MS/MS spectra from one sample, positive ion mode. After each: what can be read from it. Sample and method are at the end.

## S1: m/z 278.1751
strong (>30%): 232.1699 [C15H22NO+ (CH2O2 lost)] 260.1646 [C16H22NO2+ (H2O lost)] 278.1761 [C16H24NO3+ precursor]
weak (<5%): 124.0759 [C7H10NO+] 173.1324 176.1073 187.1484 [C14H19+ (C2H5NO3 lost)] 215.1436 [C15H19O+ (CH5NO2 lost)] 218.1545 [C14H20NO+ (C2H4O2 lost)] 233.1542 [C15H21O2+ (CH3NO lost)] 233.1744 259.1541 261.1484 [C16H21O3+ (NH3 lost)] 261.1721
Result: Likely formula C16H23NO3 ([M+H]+, ion C16H24NO3+). Estimated probability 0.89. It comes off at 177 s.
Candidates for C16H23NO3 [M+H]+, with the chance of each: CC1CC2CC34C(=O)CCCN3CCCC2(O)C(=O)C14 (6%) | Lycojapodine A, CC1CC2CC(=O)OC3(C1)N1CCCC(=O)C23CCC1 (5%) | CC1CC2CC(=O)C3CCCN4C(=O)CCC23C4(O)C1 (5%) | other (84%)

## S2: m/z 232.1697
strong (>30%): 232.1697 [C15H22NO+ precursor]
medium (5-30%): 187.1482 [C14H19+ (CH3NO lost)]
weak (<5%): 56.9653 95.0856 [C7H11+] 107.0855 [C8H11+] 131.0854 [C10H11+] 145.1011 [C11H13+ (C4H9NO lost)] 147.1166 [C11H15+ (C4H7NO lost)] 159.1168 [C12H15+ (C3H7NO lost)] 173.0965 [C12H13O+ (C3H9N lost)] 205.1587 [C14H21O+ (HCN lost)] 215.1066 215.1432 [C15H19O+ (NH3 lost)] 216.0969
Result: The ion is C15H22NO+. Estimated probability 0.96. It comes off at 204 s.

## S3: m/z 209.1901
strong (>30%): 150.0664 163.1484 [C12H19+ (C2H6O lost)]
medium (5-30%): 84.9599 95.0855 [C7H11+] 107.0857 [C8H11+] 121.1014 [C9H13+ (C5H12O lost)] 135.1170 [C10H15+ (C4H10O lost)] 143.9964 149.1326 [C11H17+ (C3H8O lost)] 153.1272 [C10H17O+ (C4H8 lost)] 164.1517 168.0766 191.1436 209.1892 [C14H25O+ precursor]
Result: The ion is C14H25O+. Estimated probability 1.00. It comes off at 227 s.
Candidates for C14H26O2 [M+H-H2O]+, with the chance of each: 2,4,7,9-Tetramethyl-5-decyne-4,7-diol, CC(C)CC(C)(O)C#CC(C)(O)CC(C)C (27%) | other (73%)

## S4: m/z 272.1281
strong (>30%): 272.1282 [C16H18NO3+ precursor]
medium (5-30%): 212.1071 [C14H14NO+ (C2H4O2 lost)] 226.1229 [C15H16NO+ (CH2O2 lost)] 254.1174 [C16H16NO2+ (H2O lost)]
weak (<5%): 81.0701 [C6H9+] 184.0759 [C12H10NO+ (C4H8O2 lost)] 198.0908 [C13H12NO+ (C3H6O2 lost)] 210.0916 [C14H12NO+ (C2H6O2 lost)] 225.1302 227.1451 240.1020 [C15H14NO2+ (CH4O lost)] 253.1244 255.1209 255.1415
Result: The ion is C16H18NO3+. Estimated probability 1.00. It comes off at 171 s.

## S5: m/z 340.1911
strong (>30%): 340.1913 [C21H26NO3+ precursor]
medium (5-30%): 294.1497 [C19H20NO2+ (C2H6O lost)] 294.1855 [C20H24NO+ (CH2O2 lost)] 295.1690 [C20H23O2+ (CH3NO lost)] 322.1443 322.1805 [C21H24NO2+ (H2O lost)] 323.1652 [C21H23O3+ (NH3 lost)]
weak (<5%): 121.0650 [C8H9O+] 200.0701 [C12H10NO2+] 277.1223 [C19H17O2+ (C2H9NO lost)] 279.1383 [C19H19O2+ (C2H7NO lost)] 293.1513 321.1494 322.1094
Result: The ion is C21H26NO3+. Estimated probability 1.00. It comes off at 189 s.

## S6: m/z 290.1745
strong (>30%): 272.1645 [C17H22NO2+ (H2O lost)] 290.1766 [C17H24NO3+ precursor]
medium (5-30%): 244.1697 [C16H22NO+ (CH2O2 lost)]
weak (<5%): 95.0861 216.1399 227.1434 [C16H19O+ (CH5NO2 lost)] 230.1550 [C15H20NO+ (C2H4O2 lost)] 243.1356 245.1545 [C16H21O2+ (CH3NO lost)] 271.1337 272.1357 272.1992 273.1477 273.1724
Result: Tentative composition C17H24NO3+. Estimated probability 0.81. It comes off at 185 s.

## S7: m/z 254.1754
strong (>30%): 236.1648 [C14H22NO2+ (H2O lost)] 254.1761 [C14H24NO3+ precursor]
medium (5-30%): 207.1384 [C13H19O2+ (CH5NO lost)] 208.1703 [C13H22NO+ (CH2O2 lost)] 235.1332 237.1485 [C14H21O3+ (NH3 lost)] 237.1688
weak (<5%): 95.0856 109.1013 123.1171 [C9H15+] 161.1333 [C12H17+ (C2H7NO3 lost)] 180.1383 191.1441 194.1536
Result: The ion is C14H24NO3+. Estimated probability 0.99. It comes off at 178 s.

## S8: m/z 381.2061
strong (>30%): 319.1705 [C22H23O2+ (C2H6O2 lost)] 335.2009 [C23H27O2+ (CH2O2 lost)] 363.1978 [C24H27O3+ (H2O lost)] 381.2077 [C24H29O4+ precursor]
medium (5-30%): 109.1015 [C8H13+] 121.0650 [C8H9O+] 161.0965 [C11H13O+] 273.2213 317.1899 [C23H25O+ (CH2O2 + H2O lost)] 321.1860 [C22H25O2+ (C2H4O2 lost)] 347.1650 [C23H23O3+ (CH6O lost)] 362.2141 363.1583 364.2279
Result: The ion is C24H29O4+. Estimated probability 1.00. It comes off at 236 s.

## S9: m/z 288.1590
strong (>30%): 242.1541 [C16H20NO+ (CH2O2 lost)] 270.1488 [C17H20NO2+ (H2O lost)] 288.1599 [C17H22NO3+ precursor]
medium (5-30%): 174.0913 [C11H12NO+] 225.1278 [C16H17O+ (CH5NO2 lost)] 228.1385 [C15H18NO+ (C2H4O2 lost)] 243.1374 [C16H19O2+ (CH3NO lost)] 243.1575 253.1219 [C17H17O2+ (H2O + NH3 lost)] 269.1379 271.1305
weak (<5%): 160.0761 [C10H10NO+] 186.0912 [C12H12NO+] 241.1608
Result: Likely formula C17H21NO3 ([M+H]+, ion C17H22NO3+). Estimated probability 0.85. It comes off at 198 s.

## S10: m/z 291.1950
strong (>30%): 245.1900 [C17H25O+ (CH2O2 lost)] 273.1847 [C18H25O2+ (H2O lost)] 291.1948 [C18H27O3+ precursor]
medium (5-30%): 95.0856 [C7H11+] 107.0855 [C8H11+] 109.1013 121.1012 [C9H13+] 189.1275 [C13H17O+] 213.1639 [C16H21+ (C2H6O3 lost)] 217.1948 [C16H25+ (C2H2O3 lost)] 227.1796 [C17H23+ (CH2O2 + H2O lost)] 231.1746 [C16H23O+ (C2H4O2 lost)] 255.1743 [C18H23O+ (2 H2O lost)] 274.1872
Result: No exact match. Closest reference: Terrecyclic Acid, C=C1C(=O)CC2C3CCC(C(=O)O)C12CC3(C)C ([M+H]+ 249.1485), shifted by +42.0470 (+C3H6). Likely C18H26O3, observed as [M+H]+. Treat the relationship as a lead only. It comes off at 228 s.

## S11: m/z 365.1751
strong (>30%): 319.1692 [C22H23O2+ (CH2O2 lost)] 347.1655 [C23H23O3+ (H2O lost)] 365.1753 [C23H25O4+ precursor]
medium (5-30%): 121.0649 [C8H9O+] 135.0805 [C9H11O+] 159.0807 [C11H11O+] 173.0962 [C12H13O+] 205.0867 [C12H13O3+] 303.1373 [C21H19O2+ (C2H6O2 lost)] 305.1510 346.1809 347.1268 347.2203 348.1975
Result: The ion is C23H25O4+. Estimated probability 0.97. It comes off at 218 s.

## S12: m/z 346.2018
strong (>30%): 255.1750 [C18H23O+ (C2H5NO3 lost)] 283.1690 [C19H23O2+ (CH5NO2 lost)] 286.1805 [C18H24NO2+ (C2H4O2 lost)] 300.1956 [C19H26NO2+ (CH2O2 lost)] 302.1750 [C18H24NO3+ (C2H4O lost)] 311.1630 [C20H23O3+ (H2O + NH3 lost)] 328.1914 [C20H26NO3+ (H2O lost)] 328.2281 329.1742 [C20H25O4+ (NH3 lost)]
medium (5-30%): 216.1029 [C13H14NO2+] 301.1789 [C19H25O3+ (CH3NO lost)] 327.1570 327.1974 328.0965
Result: The ion is C20H28NO4+. Estimated probability 0.99. It comes off at 191 s.

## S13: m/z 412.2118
strong (>30%): 349.1822 [C23H25O3+ (CH5NO2 lost)] 366.2072 [C23H28NO3+ (CH2O2 lost)] 394.2015 [C24H28NO4+ (H2O lost)]
medium (5-30%): 87.0441 [C4H7O2+] 107.0490 [C7H7O+] 121.0649 [C8H9O+] 133.0644 [C9H9O+] 147.0805 [C10H11O+] 352.1921 [C22H26NO3+ (C2H4O2 lost)] 366.1699 [C22H24NO4+ (C2H6O lost)] 366.2446 394.1054 394.1619 394.2405
Result: The ion is C24H30NO5+. Estimated probability 0.96. It comes off at 193 s.
Candidates, with the chance of each: apiosporamide, CC1CCC2C(C=CC(C)C2C(=O)c2c(O)c(C3(O)CCC(O)C4OC43)c[nH]c2=O)C1 as [M+H-H2O]+ (7%) | Didymellamide C, CC1CCC2C(C=CC(C)C2C(=O)c2c(O)ncc(C3(O)C=CC(=O)CC3)c2O)C1 as [M+H]+ (4%) | Arthpyrone G, CC1CCC2C(C=CC(C)C2C(=O)c2c(=O)[nH]cc3c4c(oc23)C(O)C(O)CC4)C1 as [M+H]+ (3%) | other (86%)

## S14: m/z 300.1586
strong (>30%): 254.1541 [C17H20NO+ (CH2O2 lost)] 282.1489 [C18H20NO2+ (H2O lost)] 300.1591 [C18H22NO3+ precursor]
medium (5-30%): 102.0914 [C5H12NO+] 123.1169 [C9H15+] 240.1384 [C16H18NO+ (C2H4O2 lost)] 253.1594 255.1355 283.1284
weak (<5%): 81.0701 [C6H9+] 216.1223 237.1274 [C17H17O+ (CH5NO2 lost)] 239.1435 [C17H19O+ (CH3NO2 lost)] 281.1102
Result: Likely formula C18H21NO3 ([M+H]+, ion C18H22NO3+). Estimated probability 0.84. It comes off at 208 s.

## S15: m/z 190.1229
strong (>30%): 83.0858 [C6H11+] 190.1217 [C12H16NO+ precursor]
medium (5-30%): 55.0548 [C4H7+] 57.0704 [C4H9+] 69.0703 [C5H9+] 71.0859 [C5H11+] 73.0110 77.0059 81.0702 [C6H9+] 84.0892 91.0213 97.1015 [C7H13+ (C5H3NO lost)] 145.1013 [C11H13+ (CH3NO lost)]
weak (<5%): 95.0857 [C7H11+ (C5H5NO lost)]
Result: The ion is C12H16NO+. Estimated probability 0.99. It comes off at 168 s.

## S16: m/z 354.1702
strong (>30%): 354.1718 [C21H24NO4+ precursor]
medium (5-30%): 200.0708 [C12H10NO2+]
weak (<5%): 173.0959 [C12H13O+] 214.0856 [C13H12NO2+] 268.1340 [C17H18NO2+ (C4H6O2 lost)] 291.1386 [C20H19O2+ (CH5NO2 lost)] 307.1697 308.1668 309.1493 [C20H21O3+ (CH3NO lost)] 335.1665 336.1263 336.1618 [C21H22NO3+ (H2O lost)] 336.1973 337.1826
Result: The ion is C21H24NO4+. Estimated probability 0.91. It comes off at 197 s.

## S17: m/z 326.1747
strong (>30%): 326.1765 [C20H24NO3+ precursor]
medium (5-30%): 280.1707 [C19H22NO+ (CH2O2 lost)] 308.1655 [C20H22NO2+ (H2O lost)]
weak (<5%): 107.0858 [C8H11+] 263.1434 [C19H19O+ (CH5NO2 lost)] 265.1228 [C18H17O2+ (C2H7NO lost)] 266.1549 [C18H20NO+ (C2H4O2 lost)] 280.1368 281.1543 [C19H21O2+ (CH3NO lost)] 285.1456 308.1297 308.2009 309.1113 309.1493 [C20H21O3+ (NH3 lost)]
Result: Level 4: C20H24NO3+. It comes off at 197 s.

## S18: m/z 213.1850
strong (>30%): 57.0704 [C4H9+] 95.0857 [C7H11+] 97.1013 [C7H13+] 109.1013 [C8H13+] 111.0806 [C7H11O+] 125.0960 [C8H13O+ (C5H12O lost)] 131.9300 137.1326 [C10H17+ (C3H8O2 lost)] 139.0756 149.1327 [C11H17+ (C2H8O2 lost)] 149.9404 151.1486 [C11H19+ (C2H6O2 lost)] 167.1434 [C11H19O+ (C2H6O lost)] 195.1383
Result: Likely formula C13H24O2 ([M+H]+, ion C13H25O2+). Estimated probability 0.98. It comes off at 222 s.

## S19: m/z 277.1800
strong (>30%): 231.1744 [C16H23O+ (CH2O2 lost)] 259.1692 [C17H23O2+ (H2O lost)] 277.1793 [C17H25O3+ precursor]
medium (5-30%): 107.0855 [C8H11+] 121.1012 [C9H13+] 173.1328 [C13H17+] 213.1638 [C16H21+ (CH2O2 + H2O lost)] 215.1433 217.1589 [C15H21O+ (C2H4O2 lost)] 231.1400 232.1746 241.1589 [C17H21O+ (2 H2O lost)] 259.1329
weak (<5%): 260.1710
Result: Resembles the [M+H]+ spectrum of Steviol (C=C1CC23CCC4C(C)(C(=O)O)CCCC4(C)C2CCC1(O)C3, m/z 319.2268); the precursor differs by -C3H6. Ion C17H25O3+, neutral C17H24O3. Treat the relationship as a lead only. It comes off at 205 s.

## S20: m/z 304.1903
strong (>30%): 286.1803 [C18H24NO2+ (H2O lost)] 304.1924 [C18H26NO3+ precursor]
medium (5-30%): 258.1867 [C17H24NO+ (CH2O2 lost)]
weak (<5%): 175.0751 [C11H11O2+] 241.1591 [C17H21O+ (CH5NO2 lost)] 244.1692 [C16H22NO+ (C2H4O2 lost)] 257.1553 [C17H21O2+ (CH5NO lost)] 258.1530 259.1670 268.1710 [C18H22NO+ (2 H2O lost)] 285.1593 286.1486 286.2148 287.1852
Result: The ion is C18H26NO3+. Estimated probability 0.99. It comes off at 195 s.

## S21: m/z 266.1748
strong (>30%): 220.1701 [C14H22NO+ (CH2O2 lost)] 248.1645 [C15H22NO2+ (H2O lost)] 266.1746 [C15H24NO3+ precursor]
medium (5-30%): 161.1327 [C12H17+] 175.1485 [C13H19+ (C2H5NO3 lost)] 177.1640 [C13H21+ (C2H3NO3 lost)] 203.1433 [C14H19O+ (CH5NO2 lost)] 219.1383 [C14H19O2+ (CH5NO lost)] 221.1538 [C14H21O2+ (CH3NO lost)] 231.1390 [C15H19O2+ (H2O + NH3 lost)] 247.1331 248.0711 248.1382 249.1476 [C15H21O3+ (NH3 lost)]
Result: Likely formula C15H23NO3 ([M+H]+, ion C15H24NO3+). Estimated probability 0.83. It comes off at 187 s.

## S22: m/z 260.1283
strong (>30%): 214.1230 [C14H16NO+ (CH2O2 lost)] 242.1179 [C15H16NO2+ (H2O lost)] 260.1288 [C15H18NO3+ precursor]
medium (5-30%): 200.1069 [C13H14NO+ (C2H4O2 lost)]
weak (<5%): 56.9654 171.1171 176.0349 183.0810 197.0958 215.1259 215.1443 225.0912 243.0999 243.1200
Result: Likely formula C15H17NO3 ([M+H]+, ion C15H18NO3+). Estimated probability 0.85. It comes off at 172 s.

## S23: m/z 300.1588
strong (>30%): 300.1600 [C18H22NO3+ precursor]
medium (5-30%): 254.1535 [C17H20NO+ (CH2O2 lost)] 282.1499 [C18H20NO2+ (H2O lost)]
weak (<5%): 123.1172 [C9H15+] 193.1389 212.1082 [C14H14NO+ (C4H8O2 lost)] 237.1283 [C17H17O+ (CH5NO2 lost)] 238.1229 [C16H16NO+ (C2H6O2 lost)] 240.1380 [C16H18NO+ (C2H4O2 lost)] 253.1624 255.1386 [C17H19O2+ (CH3NO lost)] 281.1591 282.1149 283.1291
Result: Likely formula C18H21NO3 ([M+H]+, ion C18H22NO3+). Estimated probability 0.85. It comes off at 184 s.

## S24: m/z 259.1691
strong (>30%): 259.1687 [C17H23O2+ precursor]
medium (5-30%): 81.0702 [C6H9+] 199.1123 [C14H15O+ (C3H8O lost)] 199.1487 [C15H19+ (C2H4O2 lost)] 213.1279 [C15H17O+ (C2H6O lost)] 213.1639 [C16H21+ (CH2O2 lost)] 217.1225 [C14H17O2+ (C3H6 lost)] 217.1617 226.0806 231.1378 [C15H19O2+ (C2H4 lost)] 231.1745 [C16H23O+ (CO lost)] 241.1030 241.1588 [C17H21O+ (H2O lost)] 242.1125
Result: The ion is C17H23O2+. Estimated probability 0.99. It comes off at 221 s.

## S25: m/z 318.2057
strong (>30%): 300.1959 [C19H26NO2+ (H2O lost)] 318.2081 [C19H28NO3+ precursor]
medium (5-30%): 187.1119 [C13H15O+] 255.1395 [C17H19O2+ (C2H9NO lost)] 255.1743 [C18H23O+ (CH5NO2 lost)] 271.1673 272.1711 272.2011 [C18H26NO+ (CH2O2 lost)] 273.1847 [C18H25O2+ (CH3NO lost)] 283.1691 [C19H23O2+ (H2O + NH3 lost)] 299.1665 300.1015 300.1672 301.1797 [C19H25O3+ (NH3 lost)]
Result: The ion is C19H28NO3+. Estimated probability 0.99. It comes off at 213 s.

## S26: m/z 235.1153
strong (>30%): 161.0421 [C10H9S+ (C4H10O lost)] 235.1146 [C14H19OS+ precursor]
medium (5-30%): 137.0420 [C8H9S+ (C6H10O lost)] 143.0856 [C11H11+ (C3H8OS lost)] 159.1167 [C12H15+ (C2H4OS lost)] 173.1328 [C13H17+ (CH2OS lost)] 175.0580 [C11H11S+ (C3H8O lost)] 185.1329 [C14H17+ (H2OS lost)] 189.0729 [C12H13S+ (C2H6O lost)] 189.1643 203.0699 217.0853 217.1049 [C14H17S+ (H2O lost)] 217.1590
Result: The ion is C14H19OS+. Estimated probability 0.93. It comes off at 196 s.

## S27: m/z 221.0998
strong (>30%): 161.0423 [C10H9S+ (C3H8O lost)] 221.0997 [C13H17OS+ precursor]
medium (5-30%): 143.0862 [C11H11+ (C2H6OS lost)] 145.1013 [C11H13+ (C2H4OS lost)] 147.0266 [C9H7S+ (C4H10O lost)] 159.1171 [C12H15+ (CH2OS lost)] 171.1167 [C13H15+ (H2OS lost)] 175.0579 [C11H11S+ (C2H6O lost)] 175.1484 179.0529 [C10H11OS+ (C3H6 lost)] 203.0889 [C13H15S+ (H2O lost)] 203.1438
weak (<5%): 123.1170 [C9H15+ (C4H2OS lost)] 161.1327 [C12H17+ (COS lost)]
Result: The ion is C13H17OS+. Estimated probability 1.00. It comes off at 178 s.

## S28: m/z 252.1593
strong (>30%): 206.1544 [C13H20NO+ (CH2O2 lost)] 234.1491 [C14H20NO2+ (H2O lost)] 252.1596 [C14H22NO3+ precursor]
medium (5-30%): 147.1172 [C11H15+] 161.1327 [C12H17+ (C2H5NO3 lost)] 163.1485 [C12H19+ (C2H3NO3 lost)] 189.1275 [C13H17O+ (CH5NO2 lost)] 192.1384 [C12H18NO+ (C2H4O2 lost)] 207.0840 235.1324 [C14H19O3+ (NH3 lost)] 235.1527
weak (<5%): 107.0855 [C8H11+] 205.1227 [C13H17O2+ (CH5NO lost)] 207.1551
Result: Likely formula C14H21NO3 ([M+H]+, ion C14H22NO3+). Estimated probability 0.89. It comes off at 167 s.
Candidates for C14H21NO3 [M+H]+, with the chance of each: CC(C)CC(NCCc1ccc(O)cc1)C(=O)O (10%) | 8-(5-hydroxy-6-methyl-2-pyridinyl)octanoic acid, Cc1nc(CCCCCCCC(=O)O)ccc1O (6%) | 2-[(2-hydroxy-2-phenylethyl)amino]-4-methylpentanoic acid, CC(C)CC(NCC(O)c1ccccc1)C(=O)O (5%) | other (79%)

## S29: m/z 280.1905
strong (>30%): 217.1592 [C15H21O+ (CH5NO2 lost)] 234.1853 [C15H24NO+ (CH2O2 lost)] 262.1799 [C16H24NO2+ (H2O lost)] 263.1625 280.1927 [C16H26NO3+ precursor]
medium (5-30%): 95.0856 [C7H11+] 187.1479 [C14H19+ (C2H7NO3 lost)] 189.1639 [C14H21+ (C2H5NO3 lost)] 233.1536 [C15H21O2+ (CH5NO lost)] 235.1140 235.1693 [C15H23O2+ (CH3NO lost)] 245.1527 [C16H21O2+ (H2O + NH3 lost)] 261.1482 262.1530
Result: The ion is C16H26NO3+. Estimated probability 0.99. It comes off at 199 s.

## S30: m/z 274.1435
strong (>30%): 228.1384 [C15H18NO+ (CH2O2 lost)] 256.1331 [C16H18NO2+ (H2O lost)] 274.1441 [C16H20NO3+ precursor]
medium (5-30%): 214.1225 [C14H16NO+ (C2H4O2 lost)]
weak (<5%): 172.0755 [C11H10NO+] 186.0907 [C12H12NO+ (C4H8O2 lost)] 200.1068 [C13H14NO+ (C3H6O2 lost)] 200.1431 [C14H18N+ (C2H2O3 lost)] 211.1127 [C15H15O+ (CH5NO2 lost)] 229.1200 229.1421 239.1071 255.1201 257.1149
Result: Likely formula C16H19NO3 ([M+H]+, ion C16H20NO3+). Estimated probability 0.86. It comes off at 182 s.
Candidates for C16H19NO3 [M+H]+, with the chance of each: CC1CC23C4CCCN2C=CC(=O)C13C1CC4OC1=O (14%) | O=C1CC2=C(CCCN3C(=O)CC4C=CCCC243)CO1 (6%) | O=C1CC2CC3C(=O)C4(O)N5CC=CC4(C2)C13CCC5 (in silico) (4%) | other (76%)

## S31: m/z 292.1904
strong (>30%): 292.1917 [C17H26NO3+ precursor]
medium (5-30%): 232.1698 [C15H22NO+ (C2H4O2 lost)] 246.1852 [C16H24NO+ (CH2O2 lost)] 274.1802 [C17H24NO2+ (H2O lost)]
weak (<5%): 187.1478 [C14H19+] 201.1645 [C15H21+ (C2H5NO3 lost)] 229.1590 [C16H21O+ (CH5NO2 lost)] 246.0933 247.1696 [C16H23O2+ (CH3NO lost)] 256.1683 [C17H22NO+ (2 H2O lost)] 257.1530 [C17H21O2+ (H2O + NH3 lost)] 273.1698 275.1635 [C17H23O3+ (NH3 lost)] 275.1895
Result: The ion is C17H26NO3+. Estimated probability 1.00. It comes off at 182 s.

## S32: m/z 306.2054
strong (>30%): 260.2005 [C17H26NO+ (CH2O2 lost)] 288.1956 [C18H26NO2+ (H2O lost)] 306.2072 [C18H28NO3+ precursor]
medium (5-30%): 215.1798 [C16H23+ (C2H5NO3 lost)] 225.1286 [C16H17O+ (C2H11NO2 lost)] 243.1391 [C16H19O2+ (C2H9NO lost)] 243.1744 [C17H23O+ (CH5NO2 lost)] 259.1679 [C17H23O2+ (CH5NO lost)] 260.1079 261.1842 [C17H25O2+ (CH3NO lost)] 271.1327 288.1031 289.1431 289.1791 [C18H25O3+ (NH3 lost)]
Result: The ion is C18H28NO3+. Estimated probability 0.98. It comes off at 206 s.

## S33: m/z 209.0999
strong (>30%): 84.9599 149.0423 [C9H9S+ (C3H8O lost)] 163.0579 [C10H11S+ (C2H6O lost)] 209.0996 [C12H17OS+ precursor]
medium (5-30%): 105.0699 [C8H9+] 135.0265 [C8H7S+ (C4H10O lost)] 143.9971 150.0664 158.1093 [C12H14+•] 159.1171 [C12H15+ (H2OS lost)] 176.0658 [C11H12S+•] 177.0548 191.0706 191.0891 [C12H15S+ (H2O lost)]
Result: The ion is C12H17OS+. Estimated probability 0.99. It comes off at 174 s.

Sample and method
Source given for the study: environmental samples
Mass spectrometer: Q Exactive
Preparation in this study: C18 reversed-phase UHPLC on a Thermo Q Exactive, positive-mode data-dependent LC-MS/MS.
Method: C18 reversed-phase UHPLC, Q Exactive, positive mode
Data set: EMP 500 Metabolomics
Accession: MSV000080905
